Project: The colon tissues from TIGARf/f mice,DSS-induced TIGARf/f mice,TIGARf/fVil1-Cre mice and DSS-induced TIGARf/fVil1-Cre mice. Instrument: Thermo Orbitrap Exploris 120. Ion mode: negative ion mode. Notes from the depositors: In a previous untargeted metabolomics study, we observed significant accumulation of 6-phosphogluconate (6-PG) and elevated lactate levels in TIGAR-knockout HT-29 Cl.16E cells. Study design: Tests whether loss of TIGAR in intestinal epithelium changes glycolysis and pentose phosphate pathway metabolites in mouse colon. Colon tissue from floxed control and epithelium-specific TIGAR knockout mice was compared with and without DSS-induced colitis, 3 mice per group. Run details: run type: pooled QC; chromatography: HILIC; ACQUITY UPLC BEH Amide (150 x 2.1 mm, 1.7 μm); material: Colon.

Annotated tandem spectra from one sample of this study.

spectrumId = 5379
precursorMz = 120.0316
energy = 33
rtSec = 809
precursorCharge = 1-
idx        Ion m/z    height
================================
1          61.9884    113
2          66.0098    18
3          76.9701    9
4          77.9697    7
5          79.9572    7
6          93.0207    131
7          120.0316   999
The ion is C4H2N5-.

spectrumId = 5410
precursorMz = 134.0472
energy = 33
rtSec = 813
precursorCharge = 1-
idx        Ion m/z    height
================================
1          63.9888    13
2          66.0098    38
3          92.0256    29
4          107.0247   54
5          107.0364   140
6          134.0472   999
Ion C5H4N5-, likely [M-H]- of C5H5N5; structure open.
Possible structures for C5H5N5 [M-H]- (probability): Adenine, Nc1nc[nH]c2ncnc1-2 (38%); not listed (62%)
Annotated peaks: m/z 134.0472 C5H4N5- (precursor); m/z 107.0364 C4H3N4- (HCN lost); m/z 92.0256 C4H2N3- (CH2N2 lost)

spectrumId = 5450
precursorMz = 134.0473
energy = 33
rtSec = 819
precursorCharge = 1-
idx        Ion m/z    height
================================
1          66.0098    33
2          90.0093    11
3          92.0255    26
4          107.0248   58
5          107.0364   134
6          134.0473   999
Ion C5H4N5-, likely [M-H]- of C5H5N5; structure open.
Possible structures for C5H5N5 [M-H]- (probability): Adenine, Nc1nc[nH]c2ncnc1-2 (38%); not listed (62%)
Annotated peaks: m/z 134.0473 C5H4N5- (precursor); m/z 107.0364 C4H3N4- (HCN lost); m/z 92.0255 C4H2N3- (CH2N2 lost); m/z 90.0093 C4N3- (CH4N2 lost)

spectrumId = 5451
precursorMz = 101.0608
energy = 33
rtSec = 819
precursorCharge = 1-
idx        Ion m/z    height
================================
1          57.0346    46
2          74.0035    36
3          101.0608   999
Ion C5H9O2-, likely [M-H]- of C5H10O2; structure open.
Possible structures for C5H10O2 [M-H]- (probability): Pivalic acid, CC(C)(C)C(=O)O (28%); isovalerate, CC(C)CC(=O)O (13%); 2-methylbutanoate, CCC(C)C(=O)O (12%); not listed (47%)
Annotated peaks: m/z 101.0608 C5H9O2- (precursor); m/z 57.0346 C3H5O- (C2H4O lost)

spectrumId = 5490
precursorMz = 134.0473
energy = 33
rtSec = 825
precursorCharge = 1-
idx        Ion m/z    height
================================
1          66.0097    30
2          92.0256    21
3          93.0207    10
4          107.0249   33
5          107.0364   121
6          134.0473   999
Ion C5H4N5-, likely [M-H]- of C5H5N5; structure open.
Possible structures for C5H5N5 [M-H]- (probability): Adenine, Nc1nc[nH]c2ncnc1-2 (38%); not listed (62%)
Annotated peaks: m/z 134.0473 C5H4N5- (precursor); m/z 107.0364 C4H3N4- (HCN lost); m/z 92.0256 C4H2N3- (CH2N2 lost)

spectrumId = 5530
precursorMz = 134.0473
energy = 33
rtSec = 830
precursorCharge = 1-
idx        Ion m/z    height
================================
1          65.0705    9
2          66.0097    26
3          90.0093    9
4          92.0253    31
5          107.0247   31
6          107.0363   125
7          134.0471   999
Ion C5H4N5-, likely [M-H]- of C5H5N5; structure open.
Possible structures for C5H5N5 [M-H]- (probability): Adenine, Nc1nc[nH]c2ncnc1-2 (38%); not listed (62%)
Annotated peaks: m/z 134.0471 C5H4N5- (precursor); m/z 107.0363 C4H3N4- (HCN lost); m/z 92.0253 C4H2N3- (CH2N2 lost); m/z 90.0093 C4N3- (CH4N2 lost)

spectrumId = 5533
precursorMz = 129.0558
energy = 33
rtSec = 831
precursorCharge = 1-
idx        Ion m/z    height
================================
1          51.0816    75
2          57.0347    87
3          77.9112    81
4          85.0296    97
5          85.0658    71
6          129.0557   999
The ion is C6H9O3-.
Annotated peaks: m/z 129.0557 C6H9O3- (precursor); m/z 85.0658 C5H9O- (CO2 lost); m/z 85.0296 C4H5O2- (C2H4O lost); m/z 57.0347 C3H5O- (C3H4O2 lost)

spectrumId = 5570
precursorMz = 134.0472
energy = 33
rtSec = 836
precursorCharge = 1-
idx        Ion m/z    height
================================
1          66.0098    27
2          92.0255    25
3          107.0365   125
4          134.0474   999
Ion C5H4N5-, likely [M-H]- of C5H5N5; structure open.
Possible structures for C5H5N5 [M-H]- (probability): Adenine, Nc1nc[nH]c2ncnc1-2 (37%); not listed (63%)
Annotated peaks: m/z 134.0474 C5H4N5- (precursor); m/z 107.0365 C4H3N4- (HCN lost); m/z 92.0255 C4H2N3- (CH2N2 lost)

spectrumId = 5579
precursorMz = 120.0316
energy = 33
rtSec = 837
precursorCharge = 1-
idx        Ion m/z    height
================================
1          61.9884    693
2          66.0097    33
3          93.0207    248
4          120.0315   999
No confident match or formula.

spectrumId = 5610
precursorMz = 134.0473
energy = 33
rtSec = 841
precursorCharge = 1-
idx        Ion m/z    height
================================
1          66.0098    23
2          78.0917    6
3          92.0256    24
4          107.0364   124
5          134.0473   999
Ion C5H4N5-, likely [M-H]- of C5H5N5; structure open.
Possible structures for C5H5N5 [M-H]- (probability): Adenine, Nc1nc[nH]c2ncnc1-2 (37%); not listed (63%)
Annotated peaks: m/z 134.0473 C5H4N5- (precursor); m/z 107.0364 C4H3N4- (HCN lost); m/z 92.0256 C4H2N3- (CH2N2 lost)

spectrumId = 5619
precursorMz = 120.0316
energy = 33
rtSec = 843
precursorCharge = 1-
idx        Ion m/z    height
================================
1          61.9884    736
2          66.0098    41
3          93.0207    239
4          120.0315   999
No confident match or formula.

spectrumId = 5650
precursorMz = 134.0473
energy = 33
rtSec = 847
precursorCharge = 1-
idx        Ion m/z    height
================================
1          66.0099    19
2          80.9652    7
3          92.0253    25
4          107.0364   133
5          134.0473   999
C5H5N5, seen as [M-H]-; assigned to Adenine, Nc1nc[nH]c2ncnc1-2.
Possible structures for C5H5N5 [M-H]- (probability): Adenine, Nc1nc[nH]c2ncnc1-2 (92%); not listed (8%)
Annotated peaks: m/z 134.0473 C5H4N5- (precursor); m/z 107.0364 C4H3N4- (HCN lost); m/z 92.0253 C4H2N3- (CH2N2 lost)

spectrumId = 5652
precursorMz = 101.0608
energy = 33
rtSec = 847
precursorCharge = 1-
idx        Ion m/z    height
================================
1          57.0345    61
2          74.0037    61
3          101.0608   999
Ion C5H9O2-, likely [M-H]- of C5H10O2; structure open.
Possible structures for C5H10O2 [M-H]- (probability): Pivalic acid, CC(C)(C)C(=O)O (28%); isovalerate, CC(C)CC(=O)O (13%); 2-methylbutanoate, CCC(C)C(=O)O (12%); not listed (47%)
Annotated peaks: m/z 101.0608 C5H9O2- (precursor); m/z 57.0345 C3H5O- (C2H4O lost)

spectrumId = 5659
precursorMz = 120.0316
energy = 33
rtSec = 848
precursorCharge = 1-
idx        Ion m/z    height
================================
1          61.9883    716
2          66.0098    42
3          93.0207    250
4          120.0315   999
No annotation.

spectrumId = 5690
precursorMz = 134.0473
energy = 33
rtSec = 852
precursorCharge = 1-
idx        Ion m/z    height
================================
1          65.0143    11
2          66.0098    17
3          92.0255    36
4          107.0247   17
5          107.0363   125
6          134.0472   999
Ion C5H4N5-, likely [M-H]- of C5H5N5; structure open.
Possible structures for C5H5N5 [M-H]- (probability): Adenine, Nc1nc[nH]c2ncnc1-2 (38%); not listed (62%)
Annotated peaks: m/z 134.0472 C5H4N5- (precursor); m/z 107.0363 C4H3N4- (HCN lost); m/z 92.0255 C4H2N3- (CH2N2 lost); m/z 65.0143 C3HN2- (C2H3N3 lost)

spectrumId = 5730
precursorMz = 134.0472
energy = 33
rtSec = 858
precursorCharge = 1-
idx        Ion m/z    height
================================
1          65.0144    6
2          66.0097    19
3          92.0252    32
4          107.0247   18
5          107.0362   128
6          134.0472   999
Ion C5H4N5-, likely [M-H]- of C5H5N5; structure open.
Possible structures for C5H5N5 [M-H]- (probability): Adenine, Nc1nc[nH]c2ncnc1-2 (38%); not listed (62%)
Annotated peaks: m/z 134.0472 C5H4N5- (precursor); m/z 107.0362 C4H3N4- (HCN lost); m/z 92.0252 C4H2N3- (CH2N2 lost); m/z 65.0144 C3HN2- (C2H3N3 lost)

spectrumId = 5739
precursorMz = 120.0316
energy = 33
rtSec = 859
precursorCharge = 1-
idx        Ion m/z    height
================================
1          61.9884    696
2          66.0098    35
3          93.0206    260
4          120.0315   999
No confident match or formula.

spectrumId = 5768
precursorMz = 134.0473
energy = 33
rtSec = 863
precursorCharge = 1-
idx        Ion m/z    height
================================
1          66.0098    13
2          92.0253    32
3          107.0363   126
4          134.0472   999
Ion C5H4N5-, likely [M-H]- of C5H5N5; structure open.
Possible structures for C5H5N5 [M-H]- (probability): Adenine, Nc1nc[nH]c2ncnc1-2 (32%); 1H-Pyrazolo[3,4-d]pyrimidin-4-amine, Nc1ncnc2[nH]ncc12 (3%); not listed (65%)
Annotated peaks: m/z 134.0472 C5H4N5- (precursor); m/z 107.0363 C4H3N4- (HCN lost); m/z 92.0253 C4H2N3- (CH2N2 lost)

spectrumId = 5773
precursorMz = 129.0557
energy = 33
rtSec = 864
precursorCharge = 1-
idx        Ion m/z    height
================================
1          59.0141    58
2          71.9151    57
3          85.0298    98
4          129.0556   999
The ion is C6H9O3-.
Annotated peaks: m/z 129.0556 C6H9O3- (precursor); m/z 85.0298 C4H5O2- (C2H4O lost); m/z 59.0141 C2H3O2- (C4H6O lost)

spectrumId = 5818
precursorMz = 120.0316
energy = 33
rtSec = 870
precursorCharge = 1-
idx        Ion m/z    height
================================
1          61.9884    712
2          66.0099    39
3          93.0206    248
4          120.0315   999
Unknown.

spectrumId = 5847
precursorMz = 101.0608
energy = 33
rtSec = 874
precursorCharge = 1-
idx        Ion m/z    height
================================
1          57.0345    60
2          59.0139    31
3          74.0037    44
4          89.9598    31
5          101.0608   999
Ion C5H9O2-, likely [M-H]- of C5H10O2; structure open.
Possible structures for C5H10O2 [M-H]- (probability): 2-methylbutanoate, CCC(C)C(=O)O (25%); Pivalic acid, CC(C)(C)C(=O)O (11%); isovalerate, CC(C)CC(=O)O (10%); not listed (54%)
Annotated peaks: m/z 101.0608 C5H9O2- (precursor); m/z 59.0139 C2H3O2- (C3H6 lost); m/z 57.0345 C3H5O- (C2H4O lost)

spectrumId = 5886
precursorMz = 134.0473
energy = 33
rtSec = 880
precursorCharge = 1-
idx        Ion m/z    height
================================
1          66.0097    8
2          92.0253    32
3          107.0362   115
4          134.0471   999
Ion C5H4N5-, likely [M-H]- of C5H5N5; structure open.
Possible structures for C5H5N5 [M-H]- (probability): Adenine, Nc1nc[nH]c2ncnc1-2 (32%); 1H-Pyrazolo[3,4-d]pyrimidin-4-amine, Nc1ncnc2[nH]ncc12 (3%); not listed (65%)
Annotated peaks: m/z 134.0471 C5H4N5- (precursor); m/z 107.0362 C4H3N4- (HCN lost); m/z 92.0253 C4H2N3- (CH2N2 lost)

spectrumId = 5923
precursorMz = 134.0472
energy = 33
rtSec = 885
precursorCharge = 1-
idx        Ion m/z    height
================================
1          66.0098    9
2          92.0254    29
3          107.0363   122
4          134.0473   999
Ion C5H4N5-, likely [M-H]- of C5H5N5; structure open.
Possible structures for C5H5N5 [M-H]- (probability): Adenine, Nc1nc[nH]c2ncnc1-2 (32%); 1H-Pyrazolo[3,4-d]pyrimidin-4-amine, Nc1ncnc2[nH]ncc12 (3%); not listed (65%)
Annotated peaks: m/z 134.0473 C5H4N5- (precursor); m/z 107.0363 C4H3N4- (HCN lost); m/z 92.0254 C4H2N3- (CH2N2 lost)

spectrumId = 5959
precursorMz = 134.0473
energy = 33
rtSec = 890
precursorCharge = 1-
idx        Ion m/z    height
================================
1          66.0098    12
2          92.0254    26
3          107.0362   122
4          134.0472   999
Ion C5H4N5-, likely [M-H]- of C5H5N5; structure open.
Possible structures for C5H5N5 [M-H]- (probability): Adenine, Nc1nc[nH]c2ncnc1-2 (32%); 1H-Pyrazolo[3,4-d]pyrimidin-4-amine, Nc1ncnc2[nH]ncc12 (3%); not listed (65%)
Annotated peaks: m/z 134.0472 C5H4N5- (precursor); m/z 107.0362 C4H3N4- (HCN lost); m/z 92.0254 C4H2N3- (CH2N2 lost)

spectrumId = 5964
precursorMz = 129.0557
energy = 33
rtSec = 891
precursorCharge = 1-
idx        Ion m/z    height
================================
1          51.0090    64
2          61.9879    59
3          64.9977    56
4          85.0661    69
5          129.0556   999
The ion is C6H9O3-.
Annotated peaks: m/z 129.0556 C6H9O3- (precursor); m/z 85.0661 C5H9O- (CO2 lost); m/z 51.0090 H3O3- (C6H6 lost)

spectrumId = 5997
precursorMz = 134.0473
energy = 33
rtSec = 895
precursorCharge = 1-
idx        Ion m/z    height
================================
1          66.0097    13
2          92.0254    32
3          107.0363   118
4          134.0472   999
Ion C5H4N5-, likely [M-H]- of C5H5N5; structure open.
Possible structures for C5H5N5 [M-H]- (probability): Adenine, Nc1nc[nH]c2ncnc1-2 (32%); 1H-Pyrazolo[3,4-d]pyrimidin-4-amine, Nc1ncnc2[nH]ncc12 (3%); not listed (65%)
Annotated peaks: m/z 134.0472 C5H4N5- (precursor); m/z 107.0363 C4H3N4- (HCN lost); m/z 92.0254 C4H2N3- (CH2N2 lost)
